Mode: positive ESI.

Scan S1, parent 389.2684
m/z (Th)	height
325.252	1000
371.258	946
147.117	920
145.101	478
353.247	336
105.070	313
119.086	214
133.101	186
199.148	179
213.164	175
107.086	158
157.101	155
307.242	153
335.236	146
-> The ion is C24H37O4+. Class: Steroids and steroid derivatives. Confidence 1.00. RT 6.4 min.
Peak assignments: 371.258: C24H35O3+ (loss of H2O); 353.247: C24H33O2+ (loss of 2 H2O); 335.236: C24H31O+ (loss of 3 H2O); 325.252: C23H33O+ (loss of CH2O2 + H2O); 307.242: C23H31+ (loss of CH6O4); 213.164: C16H21+; 199.148: C15H19+; 157.101: C12H13+; 147.117: C11H15+; 145.101: C11H13+; 133.101: C10H13+; 119.086: C9H11+; 107.086: C8H11+; 105.070: C8H9+

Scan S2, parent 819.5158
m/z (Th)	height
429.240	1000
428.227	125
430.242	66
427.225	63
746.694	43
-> No confident match or formula. RT 6.4 min.

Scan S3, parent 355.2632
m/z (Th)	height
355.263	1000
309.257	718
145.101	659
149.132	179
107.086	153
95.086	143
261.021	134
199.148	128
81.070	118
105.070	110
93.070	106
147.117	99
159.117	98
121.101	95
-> The ion is C24H35O2+. Class: Steroids and steroid derivatives. Possibly formed in the source. Confidence 1.00. RT 6.4 min.
Peak assignments: 355.263: C24H35O2+ precursor; 309.257: C23H33+ (loss of CH2O2); 199.148: C15H19+; 159.117: C12H15+; 149.132: C11H17+; 147.117: C11H15+; 145.101: C11H13+; 121.101: C9H13+; 107.086: C8H11+; 105.070: C8H9+; 95.086: C7H11+; 93.070: C7H9+; 81.070: C6H9+

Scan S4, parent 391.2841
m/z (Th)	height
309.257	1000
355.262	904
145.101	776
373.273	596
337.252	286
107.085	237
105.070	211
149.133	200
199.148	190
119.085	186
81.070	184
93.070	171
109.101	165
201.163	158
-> [M+H]+, C24H38O4, CC(CCC(=O)O)C1CCC2C3CCC4CC(O)CCC4(C)C3CC(=O)C12C, 12-Ketolithocholic acid [level 2] Stereochemistry is not determined. Class: Lipids and lipid-like molecules > Steroids and steroid derivatives. RT 6.4 min.
Peak assignments: 373.273: C24H37O3+ (loss of H2O); 355.262: C24H35O2+ (loss of 2 H2O); 337.252: C24H33O+ (loss of 3 H2O); 309.257: C23H33+ (loss of CH6O4); 201.163: C15H21+; 199.148: C15H19+; 149.133: C11H17+; 145.101: C11H13+; 119.085: C9H11+; 109.101: C8H13+; 107.085: C8H11+; 105.070: C8H9+; 93.070: C7H9+; 81.070: C6H9+

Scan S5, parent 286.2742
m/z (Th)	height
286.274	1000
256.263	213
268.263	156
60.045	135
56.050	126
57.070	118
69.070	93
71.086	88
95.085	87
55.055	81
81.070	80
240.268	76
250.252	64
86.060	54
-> The ion is C17H36NO2+. Class: Organooxygen compounds. Confidence 1.00. RT 6.5 min.
Peak assignments: 286.274: C17H36NO2+ precursor; 268.263: C17H34NO+ (loss of H2O); 256.263: C16H34NO+ (loss of CH2O); 250.252: C17H32N+ (loss of 2 H2O); 240.268: C16H34N+ (loss of CH2O2); 95.085: C7H11+; 86.060: C4H8NO+; 81.070: C6H9+; 71.086: C5H11+; 69.070: C5H9+; 60.045: C2H6NO+; 57.070: C4H9+; 56.050: C3H6N+; 55.055: C4H7+

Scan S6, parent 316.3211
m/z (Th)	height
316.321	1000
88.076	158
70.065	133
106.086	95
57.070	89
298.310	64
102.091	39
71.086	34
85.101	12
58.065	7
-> The ion is C19H42NO2+. Confidence 1.00. RT 6.5 min.
Peak assignments: 316.321: C19H42NO2+ precursor; 298.310: C19H40NO+ (loss of H2O); 85.101: C6H13+; 71.086: C5H11+; 57.070: C4H9+

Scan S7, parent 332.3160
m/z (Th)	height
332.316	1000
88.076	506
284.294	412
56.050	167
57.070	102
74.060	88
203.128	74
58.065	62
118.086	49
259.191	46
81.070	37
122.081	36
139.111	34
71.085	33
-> The ion is C19H42NO3+. Class: Organonitrogen compounds. Confidence 0.97. RT 6.6 min.
Peak assignments: 332.316: C19H42NO3+ precursor; 284.294: C18H38NO+ (loss of CH4O2); 139.111: C9H15O+; 122.081: C4H12NO3+; 118.086: C5H12NO2+; 88.076: C4H10NO+; 81.070: C6H9+; 74.060: C3H8NO+; 71.085: C5H11+; 58.065: C3H8N+; 57.070: C4H9+; 56.050: C3H6N+
Chance of each structure for C19H42NO3 [M]+: CCCCCCCCCCCCCCC[N+](O)(CCO)CCO (in silico) 0.14; other 0.86

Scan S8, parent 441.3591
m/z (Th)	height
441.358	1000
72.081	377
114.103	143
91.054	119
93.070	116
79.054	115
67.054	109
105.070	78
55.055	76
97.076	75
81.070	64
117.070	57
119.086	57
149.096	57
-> Ion C27H45N4O+, likely [M+H]+ of C27H44N4O; structure open. Confidence 0.89. RT 6.6 min.
Peak assignments: 441.358: C27H45N4O+ precursor; 149.096: C10H13O+; 119.086: C9H11+; 117.070: C9H9+; 114.103: C5H12N3+; 105.070: C8H9+; 97.076: C5H9N2+; 93.070: C7H9+; 91.054: C7H7+; 81.070: C6H9+; 79.054: C6H7+; 72.081: C4H10N+; 67.054: C5H7+; 55.055: C4H7+

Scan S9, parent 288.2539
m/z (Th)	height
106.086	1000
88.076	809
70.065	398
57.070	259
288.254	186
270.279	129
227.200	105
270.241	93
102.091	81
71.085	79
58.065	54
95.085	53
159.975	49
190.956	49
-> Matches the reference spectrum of Lauryl diethanolamide. Formula C16H33NO3, ion [M+H]+, structure CCCCCCCCCCCC(=O)N(CCO)CCO. Chain, branch and double-bond positions are not determined. Compound class: Fatty Acyls. RT 6.7 min.
Peak assignments: 288.254: C16H34NO3+ precursor; 270.241: C16H32NO2+ (loss of H2O); 227.200: C14H27O2+ (loss of C2H7NO); 106.086: C4H12NO2+; 95.085: C7H11+; 88.076: C4H10NO+; 71.085: C5H11+; 70.065: C4H8N+; 57.070: C4H9+

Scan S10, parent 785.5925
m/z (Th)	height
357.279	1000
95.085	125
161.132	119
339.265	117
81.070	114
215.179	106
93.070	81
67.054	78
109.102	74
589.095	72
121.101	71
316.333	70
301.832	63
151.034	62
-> The ion is C48H81O8+. Confidence 0.99. RT 6.8 min.
Peak assignments: 357.279: C24H37O2+; 215.179: C16H23+; 161.132: C12H17+; 121.101: C9H13+; 109.102: C8H13+; 95.085: C7H11+; 93.070: C7H9+; 81.070: C6H9+; 67.054: C5H7+

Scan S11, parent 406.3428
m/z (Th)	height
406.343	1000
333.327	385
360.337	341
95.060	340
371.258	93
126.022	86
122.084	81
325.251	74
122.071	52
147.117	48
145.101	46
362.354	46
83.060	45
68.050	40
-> Ion C24H44N3O2+, likely [M+H]+ of C24H43N3O2; structure open. Class: Carboxylic acids and derivatives. Confidence 0.92. RT 6.8 min.
Peak assignments: 406.343: C24H44N3O2+ precursor; 362.354: C23H44N3+ (loss of CO2); 360.337: C23H42N3+ (loss of CH2O2); 333.327: C22H41N2+ (loss of C2H3NO2); 147.117: C11H15+; 145.101: C11H13+; 122.084: C7H10N2+•; 122.071: C6H8N3+; 95.060: C5H7N2+; 83.060: C4H7N2+; 68.050: C4H6N+
Chance of each structure for C24H43N3O2 [M+H]+: CCCCCCCCCCCCCCCCCC1NC(C(=O)O)Cc2[nH]cnc21 (in silico) 0.17; other 0.83

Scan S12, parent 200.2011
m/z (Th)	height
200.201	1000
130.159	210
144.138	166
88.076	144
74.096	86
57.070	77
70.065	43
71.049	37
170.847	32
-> Ion C12H26NO+, likely [M+H]+ of C12H25NO; structure open. Confidence 0.99. RT 6.9 min.
Peak assignments: 200.201: C12H26NO+ precursor; 144.138: C8H18NO+ (loss of C4H8); 130.159: C8H20N+ (loss of C4H6O); 88.076: C4H10NO+; 74.096: C4H12N+; 71.049: C4H7O+; 70.065: C4H8N+; 57.070: C4H9+
Chance of each structure for C12H25NO [M+H]+: N,N-dibutylbutanamide, CCCCN(CCCC)C(=O)CCC 0.47; other 0.53

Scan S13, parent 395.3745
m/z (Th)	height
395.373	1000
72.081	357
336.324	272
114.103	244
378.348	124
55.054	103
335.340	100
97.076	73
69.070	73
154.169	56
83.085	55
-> Ion C23H47N4O+, likely [M+H]+ of C23H46N4O; structure open. Class: Fatty Acyls. Confidence 0.96. RT 6.9 min.
Peak assignments: 395.373: C23H47N4O+ precursor; 378.348: C23H44N3O+ (loss of NH3); 335.340: C22H43N2+ (loss of CH4N2O); 114.103: C5H12N3+; 97.076: C5H9N2+; 83.085: C6H11+; 72.081: C4H10N+; 69.070: C5H9+; 55.054: C4H7+

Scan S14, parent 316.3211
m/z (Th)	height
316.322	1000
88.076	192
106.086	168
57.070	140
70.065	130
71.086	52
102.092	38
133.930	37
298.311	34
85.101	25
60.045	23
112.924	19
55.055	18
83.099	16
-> The ion is C19H42NO2+. Confidence 1.00. RT 7.0 min.
Peak assignments: 316.322: C19H42NO2+ precursor; 298.311: C19H40NO+ (loss of H2O); 85.101: C6H13+; 71.086: C5H11+; 57.070: C4H9+; 55.055: C4H7+

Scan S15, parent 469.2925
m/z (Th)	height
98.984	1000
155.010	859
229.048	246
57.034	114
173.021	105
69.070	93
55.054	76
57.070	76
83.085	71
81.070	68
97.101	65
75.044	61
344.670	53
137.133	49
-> [M+H]+ of LPG O-16:1, C22H45O8P. Confidence 0.92. RT 7.1 min.
Peak assignments: 173.021: C3H10O6P+; 155.010: C3H8O5P+; 137.133: C10H17+; 98.984: H4O4P+; 97.101: C7H13+; 83.085: C6H11+; 81.070: C6H9+; 75.044: C3H7O2+; 69.070: C5H9+; 57.070: C4H9+; 57.034: C3H5O+; 55.054: C4H7+

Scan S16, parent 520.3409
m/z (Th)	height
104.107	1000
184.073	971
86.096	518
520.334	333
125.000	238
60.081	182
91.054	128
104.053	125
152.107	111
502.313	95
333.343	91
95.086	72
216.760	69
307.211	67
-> LPC 18:2, C26H50NO7P, [M+H]+; lysophosphatidylcholine by its class-specific fragments. RT 7.2 min.
Peak assignments: 520.334: C26H51NO7P+ precursor; 184.073: C5H15NO4P+; 152.107: C9H14NO+; 125.000: C2H6O4P+; 104.107: C5H14NO+; 95.086: C7H11+; 91.054: C7H7+; 86.096: C5H12N+; 60.081: C3H10N+

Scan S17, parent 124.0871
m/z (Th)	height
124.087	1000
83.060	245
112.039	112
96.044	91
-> The ion is C6H10N3+. Confidence 0.99. RT 7.4 min.
Peak assignments: 124.087: C6H10N3+ precursor; 83.060: C4H7N2+ (loss of C2H3N)

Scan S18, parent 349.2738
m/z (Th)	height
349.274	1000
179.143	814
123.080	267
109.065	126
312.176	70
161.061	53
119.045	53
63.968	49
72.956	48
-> Ion C22H37O3+, likely [M+H]+ of C22H36O3; structure open. Confidence 0.92. RT 7.7 min.
Peak assignments: 349.274: C22H37O3+ precursor; 179.143: C12H19O+; 123.080: C8H11O+; 109.065: C7H9O+
Chance of each structure for C22H36O3 [M+H]+: 12,15-Epoxy-13,14-dimethyleicosa-10,12,14-trienoic acid, CCCCCc1oc(C=CCCCCCCCCC(=O)O)c(C)c1C 0.50; 10-(4-octylfuran-3-yl)dec-8-enoic acid, CCCCCCCCc1cocc1CC=CCCCCCCC(=O)O 0.04; other 0.46

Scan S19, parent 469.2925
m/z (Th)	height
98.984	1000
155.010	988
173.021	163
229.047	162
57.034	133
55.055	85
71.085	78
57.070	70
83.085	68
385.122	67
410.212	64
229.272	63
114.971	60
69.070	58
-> [M+H]+ of LPG O-16:1, C22H45O8P. Confidence 0.92. RT 7.9 min.
Peak assignments: 229.047: C6H14O7P+; 173.021: C3H10O6P+; 155.010: C3H8O5P+; 98.984: H4O4P+; 83.085: C6H11+; 71.085: C5H11+; 69.070: C5H9+; 57.070: C4H9+; 57.034: C3H5O+; 55.055: C4H7+

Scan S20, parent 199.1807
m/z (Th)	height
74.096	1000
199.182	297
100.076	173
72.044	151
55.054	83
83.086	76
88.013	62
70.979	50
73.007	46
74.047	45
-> Ion C11H23N2O+, likely [M+H]+ of C11H22N2O; structure open. Class: Organic carbonic acids and derivatives. Confidence 0.95. RT 7.9 min.
Peak assignments: 199.182: C11H23N2O+ precursor; 100.076: C5H10NO+ (loss of C6H13N); 83.086: C6H11+; 74.096: C4H12N+; 72.044: C3H6NO+; 55.054: C4H7+
Chance of each structure for C11H22N2O [M+H]+: 3-cyclohexyl-1,1-diethylurea, CCN(CC)C(=O)NC1CCCCC1 0.20; other 0.80

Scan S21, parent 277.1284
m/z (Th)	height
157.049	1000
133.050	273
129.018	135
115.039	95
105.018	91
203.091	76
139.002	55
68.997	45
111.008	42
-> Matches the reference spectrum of Triethyl citrate. Formula C12H20O7, ion [M+H]+, structure C(=O)(OCC)C(O)(CC(=O)OCC)CC(=O)OCC. (Organic acids and derivatives / Carboxylic acids and derivatives). RT 8.0 min.
Peak assignments: 203.091: C9H15O5+ (loss of C3H6O2); 157.049: C7H9O4+; 133.050: C5H9O4+; 129.018: C5H5O4+; 115.039: C5H7O3+; 111.008: C5H3O3+; 105.018: C3H5O4+; 68.997: C3HO2+

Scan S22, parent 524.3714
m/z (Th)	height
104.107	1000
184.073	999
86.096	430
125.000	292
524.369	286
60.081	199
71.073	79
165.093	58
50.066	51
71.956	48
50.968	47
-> Fragments are those of a lysophosphatidylcholine. Mass fits LPC 18:0, C26H54NO7P, as [M+H]+. The spectrum gives chain length, not branching or attachment site. RT 8.0 min.
Peak assignments: 524.369: C26H55NO7P+ precursor; 184.073: C5H15NO4P+; 125.000: C2H6O4P+; 104.107: C5H14NO+; 86.096: C5H12N+; 60.081: C3H10N+

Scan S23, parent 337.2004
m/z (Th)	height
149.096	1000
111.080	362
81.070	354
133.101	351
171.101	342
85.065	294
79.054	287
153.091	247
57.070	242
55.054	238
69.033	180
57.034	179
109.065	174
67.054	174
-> Ion C19H29O5+, likely [M+H]+ of C19H28O5; structure open. Confidence 0.93. RT 8.1 min.
Peak assignments: 171.101: C9H15O3+; 153.091: C9H13O2+; 149.096: C10H13O+; 133.101: C10H13+; 111.080: C7H11O+; 109.065: C7H9O+; 85.065: C5H9O+; 81.070: C6H9+; 79.054: C6H7+; 69.033: C4H5O+; 67.054: C5H7+; 57.070: C4H9+; 57.034: C3H5O+; 55.054: C4H7+

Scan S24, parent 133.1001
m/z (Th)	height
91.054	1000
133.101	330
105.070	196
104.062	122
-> The ion is C10H13+. Confidence 0.92. RT 8.1 min.
Peak assignments: 133.101: C10H13+ precursor; 105.070: C8H9+ (loss of C2H4); 104.062: C8H8+•; 91.054: C7H7+ (loss of C3H6)

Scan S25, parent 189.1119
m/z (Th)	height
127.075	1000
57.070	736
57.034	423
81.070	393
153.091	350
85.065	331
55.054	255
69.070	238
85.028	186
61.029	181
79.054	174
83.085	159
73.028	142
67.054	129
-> The ion is C9H17O4+. Confidence 0.99. RT 8.1 min.
Peak assignments: 153.091: C9H13O2+ (loss of 2 H2O); 127.075: C7H11O2+ (loss of C2H6O2); 85.065: C5H9O+; 85.028: C4H5O2+; 83.085: C6H11+; 81.070: C6H9+; 79.054: C6H7+; 73.028: C3H5O2+; 69.070: C5H9+; 67.054: C5H7+; 61.029: C2H5O2+; 57.070: C4H9+; 57.034: C3H5O+; 55.054: C4H7+

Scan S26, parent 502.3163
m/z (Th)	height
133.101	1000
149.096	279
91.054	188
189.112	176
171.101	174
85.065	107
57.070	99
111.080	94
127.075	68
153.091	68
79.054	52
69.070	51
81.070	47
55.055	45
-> C29H40O6, [M+NH4]+: CCCc1ccc(C2OC(C(O)CO)C3OC(c4ccc(CCC)cc4)OC(CCC)C3O2)cc1 or an isomer (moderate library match). Class: Benzenoids > Benzene and substituted derivatives. RT 8.1 min.
Peak assignments: 189.112: C9H17O4+; 171.101: C9H15O3+; 153.091: C9H13O2+; 149.096: C10H13O+; 133.101: C10H13+; 91.054: C7H7+; 85.065: C5H9O+; 79.054: C6H7+

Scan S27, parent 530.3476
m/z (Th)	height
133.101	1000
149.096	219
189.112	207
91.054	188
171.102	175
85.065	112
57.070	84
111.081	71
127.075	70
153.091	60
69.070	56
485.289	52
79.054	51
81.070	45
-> Ion C31H48NO6+, likely [M+NH4]+ of C31H44O6; structure open. Class: Benzene and substituted derivatives. Confidence 0.90. RT 8.2 min.
Peak assignments: 485.289: C29H41O6+ (loss of C2H7N); 189.112: C9H17O4+; 171.102: C9H15O3+; 153.091: C9H13O2+; 149.096: C10H13O+; 133.101: C10H13+; 127.075: C7H11O2+; 111.081: C7H11O+; 91.054: C7H7+; 85.065: C5H9O+; 81.070: C6H9+; 79.054: C6H7+; 69.070: C5H9+; 57.070: C4H9+

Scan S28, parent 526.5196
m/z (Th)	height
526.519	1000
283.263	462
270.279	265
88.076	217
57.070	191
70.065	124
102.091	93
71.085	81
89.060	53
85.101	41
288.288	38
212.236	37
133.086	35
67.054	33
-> The ion is C33H68NO3+. Confidence 0.98. RT 8.3 min.
Peak assignments: 526.519: C33H68NO3+ precursor; 288.288: C17H38NO2+; 283.263: C18H35O2+; 270.279: C17H36NO+; 212.236: C14H30N+; 85.101: C6H13+; 71.085: C5H11+; 67.054: C5H7+; 57.070: C4H9+

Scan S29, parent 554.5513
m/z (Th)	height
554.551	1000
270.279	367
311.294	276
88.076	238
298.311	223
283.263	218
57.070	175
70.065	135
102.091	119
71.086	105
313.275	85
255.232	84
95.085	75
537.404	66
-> The ion is C35H72NO3+. Confidence 0.99. RT 8.5 min.
Peak assignments: 554.551: C35H72NO3+ precursor; 313.275: C19H37O3+; 311.294: C20H39O2+; 298.311: C19H40NO+; 283.263: C18H35O2+; 270.279: C17H36NO+; 255.232: C16H31O2+; 95.085: C7H11+; 71.086: C5H11+; 57.070: C4H9+

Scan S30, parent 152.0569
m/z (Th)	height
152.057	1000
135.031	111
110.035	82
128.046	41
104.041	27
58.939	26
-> The ion is C5H6N5O+. Confidence 1.00. RT 8.5 min.
Peak assignments: 152.057: C5H6N5O+ precursor; 135.031: C5H3N4O+ (loss of NH3); 110.035: C4H4N3O+ (loss of CH2N2)

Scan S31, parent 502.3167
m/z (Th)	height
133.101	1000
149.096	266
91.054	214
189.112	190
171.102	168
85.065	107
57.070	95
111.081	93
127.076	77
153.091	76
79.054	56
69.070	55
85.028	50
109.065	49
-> Level 3: C29H40O6 | [M+NH4]+ | C(C)CC1OC(c2ccc(CCC)cc2)OC2C(C(O)CO)OC(c3ccc(CCC)cc3)OC12 or isomer. Class: Benzenoids / Benzene and substituted derivatives. RT 8.5 min.
Peak assignments: 189.112: C9H17O4+; 171.102: C9H15O3+; 153.091: C9H13O2+; 149.096: C10H13O+; 133.101: C10H13+; 109.065: C7H9O+; 91.054: C7H7+; 85.065: C5H9O+; 79.054: C6H7+

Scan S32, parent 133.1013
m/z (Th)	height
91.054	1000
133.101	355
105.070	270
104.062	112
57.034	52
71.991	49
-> The ion is C10H13+. Possibly formed in the source. Confidence 0.99. RT 8.6 min.
Peak assignments: 133.101: C10H13+ precursor; 105.070: C8H9+ (loss of C2H4); 104.062: C8H8+•; 91.054: C7H7+ (loss of C3H6)

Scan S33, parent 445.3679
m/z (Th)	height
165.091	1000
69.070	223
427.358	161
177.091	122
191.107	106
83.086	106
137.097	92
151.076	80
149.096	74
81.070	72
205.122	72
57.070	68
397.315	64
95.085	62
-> The ion is C29H49O3+. Class: Prenol lipids. Confidence 1.00. RT 8.6 min.
Peak assignments: 427.358: C29H47O2+ (loss of H2O); 205.122: C13H17O2+; 191.107: C12H15O2+; 177.091: C11H13O2+; 165.091: C10H13O2+; 151.076: C9H11O2+; 149.096: C10H13O+; 137.097: C9H13O+; 95.085: C7H11+; 83.086: C6H11+; 81.070: C6H9+; 69.070: C5H9+; 57.070: C4H9+

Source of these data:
Species: Mus musculus
Acquired on: Q Exactive
Strain: C57BL/6J
Method: Q Exactive
Material: feces
Data set: Hyperglycemic Gut Antibiotic Resilience
